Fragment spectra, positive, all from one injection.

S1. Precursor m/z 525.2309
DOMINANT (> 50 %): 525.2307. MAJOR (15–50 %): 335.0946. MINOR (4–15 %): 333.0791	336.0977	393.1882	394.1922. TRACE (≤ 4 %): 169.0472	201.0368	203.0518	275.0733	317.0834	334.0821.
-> C24H38O11, [M+Na]+: C(O)C1OC(OC(C)C=CC2=C(C)CC(=O)CC2(C)C)C(OC2OCC(O)(CO)C2O)C(O)C1O or an isomer (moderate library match). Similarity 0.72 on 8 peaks. Observed at 125 s.
Annotated peaks: 169.0472 = C6H10NaO4+; 201.0368 = C6H10NaO6+; 333.0791 = C11H18NaO10+; 335.0946 = C11H20NaO10+; 393.1882 = C19H30NaO7+; 525.2307 = C24H38NaO11+ precursor

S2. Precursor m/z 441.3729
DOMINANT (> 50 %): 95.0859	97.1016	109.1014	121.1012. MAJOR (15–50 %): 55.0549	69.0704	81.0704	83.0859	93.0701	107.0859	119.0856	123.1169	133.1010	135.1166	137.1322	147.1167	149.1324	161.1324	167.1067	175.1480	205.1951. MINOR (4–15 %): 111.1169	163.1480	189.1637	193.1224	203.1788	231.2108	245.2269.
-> Level 3: C30H52O4 | [M+H-2H2O]+ | Protopanaxatriol or isomer | CC(C)=CCCC(C)(O)C1CCC2(C)C1C(O)CC1C3(C)CCC(O)C(C)(C)C3C(O)CC12C. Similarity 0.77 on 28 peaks. Observed at 552 s.
Annotated peaks: 55.0549 = C4H7+; 69.0704 = C5H9+; 81.0704 = C6H9+; 83.0859 = C6H11+; 93.0701 = C7H9+; 95.0859 = C7H11+; 107.0859 = C8H11+; 109.1014 = C8H13+; 119.0856 = C9H11+; 123.1169 = C9H15+; 147.1167 = C11H15+; 149.1324 = C11H17+; 161.1324 = C12H17+; 163.1480 = C12H19+; 175.1480 = C13H19+; 189.1637 = C14H21+

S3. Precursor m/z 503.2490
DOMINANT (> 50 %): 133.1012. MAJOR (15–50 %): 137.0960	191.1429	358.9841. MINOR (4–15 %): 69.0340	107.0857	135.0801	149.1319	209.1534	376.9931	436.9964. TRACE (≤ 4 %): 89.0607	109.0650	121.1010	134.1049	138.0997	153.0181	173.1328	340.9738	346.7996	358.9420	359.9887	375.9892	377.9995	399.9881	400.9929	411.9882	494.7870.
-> Level 3: C24H38O11 | [M+H]+ | CC1=C(C=CC(C)OC2OC(CO)C(O)C(O)C2OC2OCC(O)(CO)C2O)C(C)(C)CC(=O)C1 or isomer. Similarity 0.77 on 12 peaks. Observed at 125 s.
Annotated peaks: 107.0857 = C8H11+; 109.0650 = C7H9O+; 135.0801 = C9H11O+; 137.0960 = C9H13O+; 149.1319 = C11H17+; 173.1328 = C13H17+; 191.1429 = C13H19O+; 209.1534 = C13H21O2+

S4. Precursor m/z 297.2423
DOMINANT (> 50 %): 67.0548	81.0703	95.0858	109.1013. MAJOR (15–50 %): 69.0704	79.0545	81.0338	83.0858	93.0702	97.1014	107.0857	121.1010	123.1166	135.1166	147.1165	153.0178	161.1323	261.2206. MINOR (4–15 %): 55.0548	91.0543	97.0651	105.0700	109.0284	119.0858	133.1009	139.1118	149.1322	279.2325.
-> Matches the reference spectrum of FA 18:1;O2: C18H34O4, ion [M+H-H2O]+. Observed at 208 s.
Annotated peaks: 55.0548 = C4H7+; 67.0548 = C5H7+; 69.0704 = C5H9+; 79.0545 = C6H7+; 81.0703 = C6H9+; 83.0858 = C6H11+; 91.0543 = C7H7+; 93.0702 = C7H9+; 95.0858 = C7H11+; 97.0651 = C6H9O+; 97.1014 = C7H13+; 105.0700 = C8H9+; 107.0857 = C8H11+; 109.1013 = C8H13+; 119.0858 = C9H11+; 123.1166 = C9H15+; 139.1118 = C9H15O+; 147.1165 = C11H15+; 149.1322 = C11H17+; 161.1323 = C12H17+; 261.2206 = C18H29O+; 279.2325 = C18H31O2+

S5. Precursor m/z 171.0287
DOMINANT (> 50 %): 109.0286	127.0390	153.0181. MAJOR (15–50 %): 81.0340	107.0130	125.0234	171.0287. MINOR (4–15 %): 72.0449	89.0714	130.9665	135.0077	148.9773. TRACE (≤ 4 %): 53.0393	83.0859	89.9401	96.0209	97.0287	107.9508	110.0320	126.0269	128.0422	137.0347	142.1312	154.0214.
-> Gallic acid, C7H6O5, [M+H]+, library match (level 2). SMILES O=C(O)c1cc(O)c(O)c(O)c1. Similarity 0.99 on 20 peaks. Observed at 155 s.
Annotated peaks: 53.0393 = C4H5+; 81.0340 = C5H5O+; 97.0287 = C5H5O2+; 109.0286 = C6H5O2+; 125.0234 = C6H5O3+; 127.0390 = C6H7O3+; 153.0181 = C7H5O4+; 171.0287 = C7H7O5+ precursor

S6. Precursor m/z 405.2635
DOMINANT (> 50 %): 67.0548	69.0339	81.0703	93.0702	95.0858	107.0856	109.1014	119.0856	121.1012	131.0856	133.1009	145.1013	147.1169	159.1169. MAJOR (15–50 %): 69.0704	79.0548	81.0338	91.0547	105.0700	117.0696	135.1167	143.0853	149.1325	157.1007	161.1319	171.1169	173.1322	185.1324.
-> Unknown. Observed at 353 s.

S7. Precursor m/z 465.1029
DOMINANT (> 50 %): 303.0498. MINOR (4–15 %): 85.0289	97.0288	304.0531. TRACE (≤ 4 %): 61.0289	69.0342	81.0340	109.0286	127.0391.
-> [M+H]+ of Isoquercitroside (C21H20O12); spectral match. O=c1c(OC2OC(C(O)CO)C(O)C2O)c(-c2ccc(O)c(O)c2)oc2cc(O)cc(O)c12 Could also be Hyperoside (O=c1c(OC2OC(CO)C(O)C(O)C2O)c(-c2ccc(O)c(O)c2)oc2cc(O)cc(O)c12). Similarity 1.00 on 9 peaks. Observed at 118 s.
Annotated peaks: 61.0289 = C2H5O2+; 69.0342 = C4H5O+; 81.0340 = C5H5O+; 85.0289 = C4H5O2+; 97.0288 = C5H5O2+; 109.0286 = C6H5O2+; 127.0391 = C6H7O3+; 303.0498 = C15H11O7+

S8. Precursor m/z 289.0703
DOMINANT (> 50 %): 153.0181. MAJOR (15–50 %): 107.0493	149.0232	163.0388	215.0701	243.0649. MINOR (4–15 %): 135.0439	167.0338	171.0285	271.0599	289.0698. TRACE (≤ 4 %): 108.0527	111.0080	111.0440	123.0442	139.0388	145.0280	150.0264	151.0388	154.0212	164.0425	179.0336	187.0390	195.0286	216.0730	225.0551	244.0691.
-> Level 2: Dihydrokaempferol | C15H12O6 | [M+H]+ | C1(O)C(=O)c2c(O)cc(O)cc2OC1c1ccc(O)cc1. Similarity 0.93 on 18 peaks. Observed at 120 s.
Annotated peaks: 107.0493 = C7H7O+; 111.0440 = C6H7O2+; 123.0442 = C7H7O2+; 135.0439 = C8H7O2+; 139.0388 = C7H7O3+; 149.0232 = C8H5O3+; 153.0181 = C7H5O4+; 163.0388 = C9H7O3+; 167.0338 = C8H7O4+; 195.0286 = C9H7O5+ from *C1Oc2cc(O)cc(O)c2C(=O)C1O; 215.0701 = C13H11O3+; 225.0551 = C14H9O3+; 243.0649 = C14H11O4+; 271.0599 = C15H11O5+; 289.0698 = C15H13O6+ precursor

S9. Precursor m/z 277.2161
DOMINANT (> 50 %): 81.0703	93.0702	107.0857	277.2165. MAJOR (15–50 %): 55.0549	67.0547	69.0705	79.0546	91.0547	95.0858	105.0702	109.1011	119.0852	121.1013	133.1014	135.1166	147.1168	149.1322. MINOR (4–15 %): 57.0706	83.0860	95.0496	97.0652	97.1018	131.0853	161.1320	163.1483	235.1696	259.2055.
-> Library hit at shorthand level: FA 18:4 | C18H28O2 | [M+H]+. Observed at 295 s.
Annotated peaks: 55.0549 = C4H7+; 57.0706 = C4H9+; 67.0547 = C5H7+; 69.0705 = C5H9+; 79.0546 = C6H7+; 81.0703 = C6H9+; 83.0860 = C6H11+; 91.0547 = C7H7+; 93.0702 = C7H9+; 95.0496 = C6H7O+; 95.0858 = C7H11+; 97.1018 = C7H13+; 105.0702 = C8H9+; 107.0857 = C8H11+; 109.1011 = C8H13+; 119.0852 = C9H11+; 131.0853 = C10H11+; 147.1168 = C11H15+; 149.1322 = C11H17+; 161.1320 = C12H17+; 163.1483 = C12H19+; 259.2055 = C18H27O+; 277.2165 = C18H29O2+ precursor

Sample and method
Source: Euphorbiaceae
Instrument: Q-Exactive Plus
Preparation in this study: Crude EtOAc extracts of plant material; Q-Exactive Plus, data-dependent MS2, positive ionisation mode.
Material: plant crude extract
Method: Q-Exactive Plus, ddMS2, positive mode
Setting: New Caledonia
Extract: ethyl acetate
Data set: New Caledonian Euphorbiaceae part1
